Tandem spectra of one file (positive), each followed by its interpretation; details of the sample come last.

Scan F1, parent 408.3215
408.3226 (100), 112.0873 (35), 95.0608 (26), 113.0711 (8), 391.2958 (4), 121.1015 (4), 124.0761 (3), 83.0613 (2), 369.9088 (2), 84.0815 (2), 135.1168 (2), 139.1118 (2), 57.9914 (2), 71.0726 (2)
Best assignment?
C23H42N3O3+; most likely C23H41N3O3 as [M+H]+. No structure assigned. Likely class: Fatty Acyls. Estimated probability 0.81. tR 206 s.
Structure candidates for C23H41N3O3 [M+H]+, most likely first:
- O=C(O)CCCCCCCCCCCCCCCCC(=O)NCCc1cnc[nH]1 (in silico): 0.11
- CCCCCCCCCCCCCCCCC(=O)NC(Cc1ncc[nH]1)C(=O)O: 0.09
- 2-(heptadecanoylamino)-3-(1H-imidazol-5-yl)propanoic acid, CCCCCCCCCCCCCCCCC(=O)NC(Cc1cnc[nH]1)C(=O)O (in silico): 0.03
- none of these: 0.77
Peak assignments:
- 408.3226: C23H42N3O3+ (precursor)
- 391.2958: C23H39N2O3+ (NH3 lost)
- 139.1118: C9H15O+
- 135.1168: C10H15+
- 124.0761: C7H10NO+
- 121.1015: C9H13+
- 113.0711: C5H9N2O+
- 112.0873: C5H10N3+
- 95.0608: C5H7N2+
- 84.0815: C5H10N+
- 83.0613: C4H7N2+

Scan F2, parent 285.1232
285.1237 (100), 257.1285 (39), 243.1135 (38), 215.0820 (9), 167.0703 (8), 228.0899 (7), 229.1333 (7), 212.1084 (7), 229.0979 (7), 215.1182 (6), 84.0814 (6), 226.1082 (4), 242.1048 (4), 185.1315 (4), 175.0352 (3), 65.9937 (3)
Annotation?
Ion formula C16H17N2O3+; adduct and structure open. Estimated probability 0.99. tR 193 s.
Peak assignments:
- 285.1237: C16H17N2O3+ (precursor)
- 257.1285: C15H17N2O2+ (CO lost)
- 243.1135: C14H15N2O2+ (C2H2O lost)
- 242.1048: C14H14N2O2+•
- 229.0979: C13H13N2O2+ (C3H4O lost)
- 228.0899: C13H12N2O2+•
- 215.1182: C13H15N2O+ (C3H2O2 lost)
- 215.0820: C12H11N2O2+ (C4H6O lost)
- 212.1084: C14H14NO+ (C2H3NO2 lost)
- 167.0703: C9H11O3+
- 84.0814: C5H10N+

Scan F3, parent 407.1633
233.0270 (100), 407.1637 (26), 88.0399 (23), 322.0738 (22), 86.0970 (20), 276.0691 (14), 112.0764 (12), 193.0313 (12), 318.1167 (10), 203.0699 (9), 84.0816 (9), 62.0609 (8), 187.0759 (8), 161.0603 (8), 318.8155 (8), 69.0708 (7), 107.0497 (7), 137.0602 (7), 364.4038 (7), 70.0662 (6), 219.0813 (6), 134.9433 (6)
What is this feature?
C20H27N2O5S+; most likely C20H26N2O5S as [M+H]+. No structure assigned. Likely class: Carboxylic acids and derivatives. Estimated probability 0.92. tR 187 s.
Peak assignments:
- 407.1637: C20H27N2O5S+ (precursor)
- 318.1167: C17H20NO3S+ (C3H7NO2 lost)
- 276.0691: C14H14NO3S+
- 233.0270: C12H9O3S+
- 187.0759: C12H11O2+
- 161.0603: C10H9O2+
- 137.0602: C8H9O2+
- 112.0764: C6H10NO+
- 107.0497: C7H7O+
- 88.0399: C3H6NO2+
- 86.0970: C5H12N+
- 84.0816: C5H10N+
- 70.0662: C4H8N+
- 69.0708: C5H9+
- 62.0609: C2H8NO+

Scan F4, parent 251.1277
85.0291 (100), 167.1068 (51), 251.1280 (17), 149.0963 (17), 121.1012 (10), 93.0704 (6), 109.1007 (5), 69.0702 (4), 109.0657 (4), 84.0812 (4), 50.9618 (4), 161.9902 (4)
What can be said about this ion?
Ion formula C14H19O4+; adduct and structure open. Estimated probability 0.99. tR 193 s.
Peak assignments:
- 251.1280: C14H19O4+ (precursor)
- 167.1068: C10H15O2+ (C4H4O2 lost)
- 149.0963: C10H13O+
- 121.1012: C9H13+
- 109.1007: C8H13+
- 109.0657: C7H9O+
- 93.0704: C7H9+
- 85.0291: C4H5O2+
- 69.0702: C5H9+

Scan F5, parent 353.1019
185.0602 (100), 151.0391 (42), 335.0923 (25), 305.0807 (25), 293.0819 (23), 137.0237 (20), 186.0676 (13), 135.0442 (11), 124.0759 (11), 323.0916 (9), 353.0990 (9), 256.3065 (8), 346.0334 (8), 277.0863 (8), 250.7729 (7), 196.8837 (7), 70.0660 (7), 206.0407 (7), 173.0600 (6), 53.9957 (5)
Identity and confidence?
Ion formula C20H17O6+; adduct and structure open. Estimated probability 1.00. tR 200 s.
Peak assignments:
- 335.0923: C20H15O5+ (H2O lost)
- 323.0916: C19H15O5+ (CH2O lost)
- 305.0807: C19H13O4+ (CH4O2 lost)
- 293.0819: C18H13O4+ (C2H4O2 lost)
- 277.0863: C18H13O3+ (C2H4O3 lost)
- 186.0676: C12H10O2+•
- 185.0602: C12H9O2+
- 173.0600: C11H9O2+
- 151.0391: C8H7O3+
- 137.0237: C7H5O3+
- 135.0442: C8H7O2+

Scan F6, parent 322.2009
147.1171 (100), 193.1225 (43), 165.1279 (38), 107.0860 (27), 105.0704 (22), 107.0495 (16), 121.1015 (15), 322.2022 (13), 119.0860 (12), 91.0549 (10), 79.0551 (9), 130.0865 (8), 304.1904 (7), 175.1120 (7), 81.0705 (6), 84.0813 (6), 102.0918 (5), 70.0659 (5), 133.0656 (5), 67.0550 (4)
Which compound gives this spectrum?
Ion formula C18H28NO4+; adduct and structure open. Estimated probability 1.00. tR 197 s.
Peak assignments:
- 322.2022: C18H28NO4+ (precursor)
- 193.1225: C12H17O2+
- 175.1120: C12H15O+
- 165.1279: C11H17O+
- 147.1171: C11H15+
- 133.0656: C9H9O+
- 130.0865: C6H12NO2+
- 121.1015: C9H13+
- 119.0860: C9H11+
- 107.0860: C8H11+
- 107.0495: C7H7O+
- 105.0704: C8H9+
- 102.0918: C5H12NO+
- 91.0549: C7H7+
- 84.0813: C5H10N+
- 81.0705: C6H9+
- 79.0551: C6H7+
- 70.0659: C4H8N+
- 67.0550: C5H7+

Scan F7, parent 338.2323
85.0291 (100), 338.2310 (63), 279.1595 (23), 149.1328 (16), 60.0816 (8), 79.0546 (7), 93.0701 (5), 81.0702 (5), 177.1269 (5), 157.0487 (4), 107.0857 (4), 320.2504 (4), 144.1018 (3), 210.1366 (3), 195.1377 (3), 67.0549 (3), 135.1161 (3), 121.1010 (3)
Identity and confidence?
CAR 12:3, C19H31NO4, [M+H]+; acylcarnitine by its class-specific fragments. tR 223 s.
Peak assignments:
- 338.2310: C19H32NO4+ (precursor)
- 279.1595: C16H23O4+ (C3H9N lost)
- 149.1328: C11H17+
- 93.0701: C7H9+
- 85.0291: C4H5O2+
- 81.0702: C6H9+
- 79.0546: C6H7+
- 60.0816: C3H10N+

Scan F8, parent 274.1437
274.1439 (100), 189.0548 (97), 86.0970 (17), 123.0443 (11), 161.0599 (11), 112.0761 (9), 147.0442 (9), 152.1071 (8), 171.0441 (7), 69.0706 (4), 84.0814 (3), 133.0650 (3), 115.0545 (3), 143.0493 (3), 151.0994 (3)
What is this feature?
Ion formula C16H20NO3+; adduct and structure open. Likely class: Piperidines. Estimated probability 1.00. tR 215 s.
Peak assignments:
- 274.1439: C16H20NO3+ (precursor)
- 189.0548: C11H9O3+ (C5H11N lost)
- 171.0441: C11H7O2+
- 161.0599: C10H9O2+
- 152.1071: C9H14NO+
- 147.0442: C9H7O2+
- 123.0443: C7H7O2+
- 112.0761: C6H10NO+
- 86.0970: C5H12N+
- 69.0706: C5H9+

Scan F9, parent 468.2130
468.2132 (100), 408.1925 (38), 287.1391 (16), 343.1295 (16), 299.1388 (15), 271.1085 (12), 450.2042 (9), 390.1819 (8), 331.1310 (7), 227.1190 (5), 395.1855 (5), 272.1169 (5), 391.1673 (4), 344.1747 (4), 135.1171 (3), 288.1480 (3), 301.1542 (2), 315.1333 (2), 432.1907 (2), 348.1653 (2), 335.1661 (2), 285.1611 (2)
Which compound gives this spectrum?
C25H30N3O6+; most likely C25H29N3O6 as [M+H]+. No structure assigned. Likely class: Tetrapyrroles and derivatives. Estimated probability 0.97. tR 231 s.
Structure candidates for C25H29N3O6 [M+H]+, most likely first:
- CCC1=C(C)C(=Cc2[nH]c(C=C3NC(=O)C(C)=C3CCC(=O)O)c(CCC(=O)O)c2C)NC1=O (in silico): 0.10
- CCC1=C(C)C(=O)NC1=Cc1[nH]c(C=C2NC(=O)C(C)=C2CCC(=O)O)c(CCC(=O)O)c1C (in silico): 0.03
- none of these: 0.87
Peak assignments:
- 468.2132: C25H30N3O6+ (precursor)
- 450.2042: C25H28N3O5+ (H2O lost)
- 408.1925: C23H26N3O4+ (C2H4O2 lost)
- 391.1673: C23H23N2O4+ (C2H7NO2 lost)
- 390.1819: C23H24N3O3+ (C2H6O3 lost)
- 343.1295: C18H19N2O5+
- 335.1661: C22H23O3+
- 331.1310: C17H19N2O5+
- 299.1388: C17H19N2O3+
- 287.1391: C16H19N2O3+
- 285.1611: C17H21N2O2+
- 272.1169: C15H16N2O3+•
- 271.1085: C15H15N2O3+
- 227.1190: C14H15N2O+
- 135.1171: C10H15+

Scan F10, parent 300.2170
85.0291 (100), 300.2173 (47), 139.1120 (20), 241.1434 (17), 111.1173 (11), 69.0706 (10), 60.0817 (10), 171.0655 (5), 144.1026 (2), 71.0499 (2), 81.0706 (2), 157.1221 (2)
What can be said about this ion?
Level 3: CAR 9:1 | C16H29NO4 | [M+H]+. tR 199 s.
Peak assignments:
- 300.2173: C16H30NO4+ (precursor)
- 241.1434: C13H21O4+ (C3H9N lost)
- 171.0655: C8H11O4+
- 139.1120: C9H15O+
- 111.1173: C8H15+
- 85.0291: C4H5O2+
- 69.0706: C5H9+
- 60.0817: C3H10N+

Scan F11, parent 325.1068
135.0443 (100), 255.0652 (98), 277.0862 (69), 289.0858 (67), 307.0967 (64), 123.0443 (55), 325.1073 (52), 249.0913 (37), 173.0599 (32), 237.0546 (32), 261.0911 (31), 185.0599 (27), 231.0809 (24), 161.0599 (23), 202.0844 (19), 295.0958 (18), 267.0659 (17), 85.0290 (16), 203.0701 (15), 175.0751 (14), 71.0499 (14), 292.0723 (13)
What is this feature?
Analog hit: Sesamin | c1cc2c(cc1C1OCC3C(c4ccc5c(c4)OCO5)OCC13)OCO2 | [M+H-H2O]+ | delta -12.0000 | -C. That gives C19H17O5+. The scaffold is a hypothesis. tR 223 s.
Peak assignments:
- 325.1073: C19H17O5+ (precursor)
- 307.0967: C19H15O4+ (H2O lost)
- 289.0858: C19H13O3+ (2 H2O lost)
- 277.0862: C18H13O3+ (CH4O2 lost)
- 267.0659: C16H11O4+ (C3H6O lost)
- 261.0911: C18H13O2+ (CH2O2 + H2O lost)
- 255.0652: C15H11O4+ (C4H6O lost)
- 249.0913: C17H13O2+ (C2H4O3 lost)
- 237.0546: C15H9O3+ (C4H8O2 lost)
- 231.0809: C17H11O+ (C2H6O4 lost)
- 203.0701: C12H11O3+
- 185.0599: C12H9O2+
- 175.0751: C11H11O2+
- 173.0599: C11H9O2+
- 161.0599: C10H9O2+
- 135.0443: C8H7O2+
- 123.0443: C7H7O2+
- 71.0499: C4H7O+

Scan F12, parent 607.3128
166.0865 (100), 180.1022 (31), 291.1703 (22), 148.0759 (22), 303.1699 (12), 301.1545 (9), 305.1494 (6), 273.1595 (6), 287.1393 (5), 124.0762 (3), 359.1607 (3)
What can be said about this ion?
C33H43N4O7+; most likely C33H42N4O7 as [M+H]+. No structure assigned. Likely class: Tetrapyrroles and derivatives. Estimated probability 0.95. tR 231 s.
Peak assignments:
- 305.1494: C16H21N2O4+
- 301.1545: C17H21N2O3+
- 291.1703: C16H23N2O3+
- 287.1393: C16H19N2O3+
- 180.1022: C10H14NO2+
- 166.0865: C9H12NO2+
- 148.0759: C9H10NO+

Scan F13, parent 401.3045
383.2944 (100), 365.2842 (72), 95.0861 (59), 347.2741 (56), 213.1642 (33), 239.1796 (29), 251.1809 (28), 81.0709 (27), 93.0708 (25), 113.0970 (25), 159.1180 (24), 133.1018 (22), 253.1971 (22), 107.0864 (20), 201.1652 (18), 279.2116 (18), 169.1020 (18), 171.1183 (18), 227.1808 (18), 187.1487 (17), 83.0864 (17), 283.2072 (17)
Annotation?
Level 3: related to the [M+H-2H2O]+ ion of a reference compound, CC(CCC(O)CCO)C1CCC2C3C(O)CC4CC(O)CCC4(C)C3CC(O)C12C, with -H2 (-2.0157 Da). That gives C26H41O3+. The scaffold is a hypothesis. tR 234 s.
Peak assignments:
- 383.2944: C26H39O2+ (H2O lost)
- 365.2842: C26H37O+ (2 H2O lost)
- 347.2741: C26H35+ (3 H2O lost)
- 253.1971: C19H25+
- 239.1796: C18H23+
- 227.1808: C17H23+
- 213.1642: C16H21+
- 201.1652: C15H21+
- 187.1487: C14H19+
- 171.1183: C13H15+
- 169.1020: C13H13+
- 159.1180: C12H15+
- 133.1018: C10H13+
- 107.0864: C8H11+
- 95.0861: C7H11+
- 93.0708: C7H9+

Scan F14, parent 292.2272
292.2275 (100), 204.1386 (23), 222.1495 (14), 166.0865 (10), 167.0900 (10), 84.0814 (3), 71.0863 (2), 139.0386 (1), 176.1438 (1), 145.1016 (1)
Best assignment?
C18H30NO2+; most likely C18H29NO2 as [M+H]+. No structure assigned. Estimated probability 0.91. tR 196 s.
Peak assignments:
- 292.2275: C18H30NO2+ (precursor)
- 222.1495: C13H20NO2+ (C5H10 lost)
- 204.1386: C13H18NO+ (C5H12O lost)
- 176.1438: C12H18N+
- 166.0865: C9H12NO2+
- 145.1016: C11H13+
- 84.0814: C5H10N+
- 71.0863: C5H11+

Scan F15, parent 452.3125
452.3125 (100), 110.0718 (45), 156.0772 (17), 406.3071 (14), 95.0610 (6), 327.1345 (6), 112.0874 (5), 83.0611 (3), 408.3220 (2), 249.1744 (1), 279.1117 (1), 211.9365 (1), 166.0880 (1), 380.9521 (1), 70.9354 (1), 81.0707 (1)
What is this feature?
C24H42N3O5+; most likely C24H41N3O5 as [M+H]+. No structure assigned. Likely class: Carboxylic acids and derivatives. Estimated probability 0.90. tR 210 s.
Structure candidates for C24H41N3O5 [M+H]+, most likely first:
- O=C(O)CCCCCCCCCCCCCCCCC(=O)NC(Cc1cnc[nH]1)C(=O)O (in silico): 0.09
- O=C(CCCCCCCC1OC1CCCCCCCCO)NC(Cc1cnc[nH]1)C(=O)O (in silico): 0.05
- none of these: 0.86
Peak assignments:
- 452.3125: C24H42N3O5+ (precursor)
- 408.3220: C23H42N3O3+ (CO2 lost)
- 406.3071: C23H40N3O3+ (CH2O2 lost)
- 156.0772: C6H10N3O2+
- 112.0874: C5H10N3+
- 110.0718: C5H8N3+
- 95.0610: C5H7N2+
- 83.0611: C4H7N2+

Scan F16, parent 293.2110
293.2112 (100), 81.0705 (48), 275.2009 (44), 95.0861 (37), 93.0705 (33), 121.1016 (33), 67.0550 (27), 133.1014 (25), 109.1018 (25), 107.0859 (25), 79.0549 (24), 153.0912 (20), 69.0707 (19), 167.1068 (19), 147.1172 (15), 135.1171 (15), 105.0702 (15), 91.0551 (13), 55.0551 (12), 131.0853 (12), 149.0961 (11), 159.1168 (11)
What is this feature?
Ion formula C18H29O3+; adduct and structure open. Estimated probability 0.99. tR 224 s.
Peak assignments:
- 293.2112: C18H29O3+ (precursor)
- 275.2009: C18H27O2+ (H2O lost)
- 167.1068: C10H15O2+
- 159.1168: C12H15+
- 153.0912: C9H13O2+
- 149.0961: C10H13O+
- 147.1172: C11H15+
- 135.1171: C10H15+
- 133.1014: C10H13+
- 131.0853: C10H11+
- 121.1016: C9H13+
- 109.1018: C8H13+
- 107.0859: C8H11+
- 105.0702: C8H9+
- 95.0861: C7H11+
- 93.0705: C7H9+
- 91.0551: C7H7+
- 81.0705: C6H9+
- 79.0549: C6H7+
- 69.0707: C5H9+
- 67.0550: C5H7+
- 55.0551: C4H7+

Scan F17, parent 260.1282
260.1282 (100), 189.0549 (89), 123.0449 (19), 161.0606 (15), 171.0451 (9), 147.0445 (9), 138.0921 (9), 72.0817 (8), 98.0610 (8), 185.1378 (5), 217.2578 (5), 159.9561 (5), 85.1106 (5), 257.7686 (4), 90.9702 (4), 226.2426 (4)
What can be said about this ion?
Ion formula C15H18NO3+; adduct and structure open. Estimated probability 1.00. tR 212 s.
Peak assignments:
- 260.1282: C15H18NO3+ (precursor)
- 189.0549: C11H9O3+ (C4H9N lost)
- 171.0451: C11H7O2+ (C4H11NO lost)
- 161.0606: C10H9O2+ (C5H9NO lost)
- 147.0445: C9H7O2+
- 138.0921: C8H12NO+
- 123.0449: C7H7O2+
- 98.0610: C5H8NO+
- 72.0817: C4H10N+

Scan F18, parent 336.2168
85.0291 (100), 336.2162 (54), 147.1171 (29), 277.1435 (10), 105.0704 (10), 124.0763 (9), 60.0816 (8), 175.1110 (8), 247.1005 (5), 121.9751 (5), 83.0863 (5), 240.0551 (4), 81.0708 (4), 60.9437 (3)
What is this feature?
Ion formula C19H30NO4+; adduct and structure open. Likely class: Fatty Acyls. Estimated probability 0.99. tR 211 s.
Peak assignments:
- 336.2162: C19H30NO4+ (precursor)
- 277.1435: C16H21O4+ (C3H9N lost)
- 147.1171: C11H15+
- 124.0763: C7H10NO+
- 105.0704: C8H9+
- 85.0291: C4H5O2+
- 83.0863: C6H11+
- 81.0708: C6H9+
- 60.0816: C3H10N+

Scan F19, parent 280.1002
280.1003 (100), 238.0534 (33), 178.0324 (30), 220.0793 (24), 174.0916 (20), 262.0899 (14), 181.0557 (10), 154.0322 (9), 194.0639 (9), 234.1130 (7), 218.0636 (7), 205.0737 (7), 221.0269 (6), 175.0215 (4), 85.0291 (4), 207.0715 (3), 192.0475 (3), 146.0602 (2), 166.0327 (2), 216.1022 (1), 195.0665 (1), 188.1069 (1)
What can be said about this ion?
Ion formula C14H18NO3S+; adduct and structure open. Estimated probability 0.92. tR 212 s.
Peak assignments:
- 280.1003: C14H18NO3S+ (precursor)
- 262.0899: C14H16NO2S+ (H2O lost)
- 238.0534: C11H12NO3S+ (C3H6 lost)
- 234.1130: C13H16NO3+ (CH2S lost)
- 221.0269: C11H9O3S+ (C3H9N lost)
- 220.0793: C12H14NOS+ (C2H4O2 lost)
- 218.0636: C12H12NOS+ (C2H6O2 lost)
- 205.0737: C11H11NO3+•
- 194.0639: C10H12NOS+ (C4H6O2 lost)
- 192.0475: C10H10NOS+ (C4H8O2 lost)
- 181.0557: C9H11NOS+•
- 178.0324: C9H8NOS+
- 175.0215: C10H7OS+
- 174.0916: C11H12NO+
- 166.0327: C8H8NOS+
- 154.0322: C7H8NOS+
- 146.0602: C9H8NO+
- 85.0291: C4H5O2+

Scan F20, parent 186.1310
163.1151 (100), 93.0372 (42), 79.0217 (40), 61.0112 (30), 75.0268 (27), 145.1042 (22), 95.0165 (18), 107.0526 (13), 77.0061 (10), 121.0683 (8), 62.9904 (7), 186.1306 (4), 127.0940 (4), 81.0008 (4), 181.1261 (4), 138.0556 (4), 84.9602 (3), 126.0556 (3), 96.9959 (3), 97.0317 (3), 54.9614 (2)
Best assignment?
Unknown. tR 212 s.

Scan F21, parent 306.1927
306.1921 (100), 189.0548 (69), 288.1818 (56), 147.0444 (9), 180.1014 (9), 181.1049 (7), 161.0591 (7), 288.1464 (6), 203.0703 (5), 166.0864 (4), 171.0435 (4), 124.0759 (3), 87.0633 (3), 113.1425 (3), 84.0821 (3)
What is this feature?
Not annotated. tR 185 s.

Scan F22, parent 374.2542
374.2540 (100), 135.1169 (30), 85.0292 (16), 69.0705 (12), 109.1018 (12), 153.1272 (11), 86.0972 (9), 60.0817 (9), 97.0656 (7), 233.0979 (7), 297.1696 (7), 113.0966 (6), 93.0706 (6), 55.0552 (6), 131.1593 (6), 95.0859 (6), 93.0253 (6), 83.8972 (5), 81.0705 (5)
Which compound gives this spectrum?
[M+H]+ of CAR 12:1;O2, C19H35NO6 (rule-based lipid annotation). tR 187 s.
Peak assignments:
- 374.2540: C19H36NO6+ (precursor)
- 297.1696: C16H25O5+ (C3H11NO lost)
- 153.1272: C10H17O+
- 135.1169: C10H15+
- 113.0966: C7H13O+
- 109.1018: C8H13+
- 97.0656: C6H9O+
- 95.0859: C7H11+
- 93.0706: C7H9+
- 86.0972: C5H12N+
- 85.0292: C4H5O2+
- 81.0705: C6H9+
- 69.0705: C5H9+
- 60.0817: C3H10N+
- 55.0552: C4H7+

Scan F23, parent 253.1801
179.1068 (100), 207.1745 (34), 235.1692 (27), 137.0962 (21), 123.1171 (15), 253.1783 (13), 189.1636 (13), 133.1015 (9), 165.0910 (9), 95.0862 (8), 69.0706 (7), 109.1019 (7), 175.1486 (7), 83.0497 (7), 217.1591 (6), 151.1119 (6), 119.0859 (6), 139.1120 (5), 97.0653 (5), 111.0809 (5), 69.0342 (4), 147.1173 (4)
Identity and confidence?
C15H25O3+; most likely C15H24O3 as [M+H]+. No structure assigned. Estimated probability 0.95. tR 195 s.
Peak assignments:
- 253.1783: C15H25O3+ (precursor)
- 235.1692: C15H23O2+ (H2O lost)
- 217.1591: C15H21O+ (2 H2O lost)
- 207.1745: C14H23O+ (CH2O2 lost)
- 189.1636: C14H21+ (CH2O2 + H2O lost)
- 179.1068: C11H15O2+ (C4H10O lost)
- 175.1486: C13H19+ (C2H6O3 lost)
- 165.0910: C10H13O2+ (C5H12O lost)
- 151.1119: C10H15O+
- 147.1173: C11H15+
- 139.1120: C9H15O+
- 137.0962: C9H13O+
- 133.1015: C10H13+
- 123.1171: C9H15+
- 119.0859: C9H11+
- 111.0809: C7H11O+
- 109.1019: C8H13+
- 97.0653: C6H9O+
- 95.0862: C7H11+
- 83.0497: C5H7O+
- 69.0706: C5H9+
- 69.0342: C4H5O+

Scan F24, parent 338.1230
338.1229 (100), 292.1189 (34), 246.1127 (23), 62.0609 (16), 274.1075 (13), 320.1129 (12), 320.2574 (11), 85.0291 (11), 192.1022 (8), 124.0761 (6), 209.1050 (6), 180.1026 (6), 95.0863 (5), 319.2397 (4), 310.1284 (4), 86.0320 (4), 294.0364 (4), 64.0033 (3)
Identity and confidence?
Ion formula probably C16H20NO7+. Estimated probability 0.71. tR 210 s.
Peak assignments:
- 338.1229: C16H20NO7+ (precursor)
- 320.1129: C16H18NO6+ (H2O lost)
- 310.1284: C15H20NO6+ (CO lost)
- 292.1189: C15H18NO5+ (CH2O2 lost)
- 274.1075: C15H16NO4+ (CH2O2 + H2O lost)
- 246.1127: C14H16NO3+ (C2H4O4 lost)
- 209.1050: C11H15NO3+•
- 192.1022: C11H14NO2+
- 180.1026: C10H14NO2+
- 124.0761: C7H10NO+
- 95.0863: C7H11+
- 85.0291: C4H5O2+
- 62.0609: C2H8NO+

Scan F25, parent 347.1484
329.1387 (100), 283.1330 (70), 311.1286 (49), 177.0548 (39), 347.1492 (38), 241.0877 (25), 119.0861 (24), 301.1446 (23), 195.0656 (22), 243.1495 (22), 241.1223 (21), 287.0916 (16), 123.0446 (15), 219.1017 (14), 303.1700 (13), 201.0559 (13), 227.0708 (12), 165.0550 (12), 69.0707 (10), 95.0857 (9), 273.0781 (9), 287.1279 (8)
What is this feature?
Ion formula C19H23O6+; adduct and structure open. Estimated probability 0.99. tR 217 s.
Peak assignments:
- 347.1492: C19H23O6+ (precursor)
- 329.1387: C19H21O5+ (H2O lost)
- 311.1286: C19H19O4+ (2 H2O lost)
- 301.1446: C18H21O4+ (CH2O2 lost)
- 287.1279: C17H19O4+ (C2H4O2 lost)
- 287.0916: C16H15O5+ (C3H8O lost)
- 283.1330: C18H19O3+ (CH2O2 + H2O lost)
- 241.1223: C16H17O2+
- 241.0877: C15H13O3+
- 227.0708: C14H11O3+
- 219.1017: C13H15O3+
- 201.0559: C12H9O3+
- 195.0656: C10H11O4+
- 177.0548: C10H9O3+
- 165.0550: C9H9O3+
- 123.0446: C7H7O2+
- 119.0861: C9H11+
- 95.0857: C7H11+
- 69.0707: C5H9+

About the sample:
Source: Homo sapiens
Acquired on: Q Exactive
Extract: methanol-water (1:1)
Clinical group: rheumatoid arthritis
Treatment: anti-inflammatory diet
Time: visit T2
Material: feces
Method: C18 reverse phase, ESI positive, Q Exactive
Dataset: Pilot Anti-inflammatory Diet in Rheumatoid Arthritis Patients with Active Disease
